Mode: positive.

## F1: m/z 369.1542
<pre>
231.1020 [100] = C14H15O3+
291.1238 [74] = C16H19O5+ loss of C2H6O3
189.0913 [69] = C12H13O2+
245.1179 [68] = C15H17O3+
109.0656 [65] = C7H9O+
333.1707 [65]
203.1070 [64] = C13H15O2+
259.0968 [64] = C15H15O4+
217.0867 [62] = C13H13O3+
337.1290 [56] = C17H21O7+ loss of CH4O
273.1131 [53] = C16H17O4+ loss of C2H8O4
187.1121 [53] = C13H15O+
319.1185 [53] = C17H19O6+ loss of CH6O2
119.0861 [52] = C9H11+
</pre>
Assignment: Ion C18H25O8+, likely [M+H]+ of C18H24O8; structure open. RT 449 s.

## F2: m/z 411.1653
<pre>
333.1337 [100] = C18H21O6+ loss of C2H6O3
273.1130 [87] = C16H17O4+
227.1076 [83] = C15H15O2+
231.1021 [82] = C14H15O3+
83.0500 [82] = C5H7O+
245.1173 [80]
109.0654 [80] = C7H9O+
317.1388 [79] = C18H21O5+ loss of C2H6O4
315.1598 [79] = C19H23O4+ loss of CH4O5
377.1591 [72]
95.0499 [71] = C6H7O+
119.0861 [71] = C9H11+
301.1439 [70] = C18H21O4+
287.1285 [70] = C17H19O4+
</pre>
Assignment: Ion C20H27O9+, likely [M+H]+ of C20H26O9; structure open. RT 450 s.

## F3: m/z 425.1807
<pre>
287.1287 [100] = C17H19O4+
347.1497 [97] = C19H23O6+ loss of C2H6O3
375.1440 [87] = C20H23O7+ loss of CH6O2
83.0501 [79] = C5H7O+
227.1079 [79] = C15H15O2+
329.1390 [78] = C19H21O5+ loss of C2H8O4
109.0656 [77] = C7H9O+
407.1670 [75]
241.1230 [75] = C16H17O2+
269.1179 [75]
315.1232 [74] = C18H19O5+
301.1441 [72] = C18H21O4+
255.1020 [69]
333.1339 [68] = C18H21O6+ loss of C3H8O3
</pre>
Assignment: Composition C21H29O9+; not identified further. RT 451 s.

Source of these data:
Listed for the study as a whole: Synechococcus, environmental samples
Acquired on: Q Exactive
This injection: material: marine DOM; method: Pos mode, MS2
Project: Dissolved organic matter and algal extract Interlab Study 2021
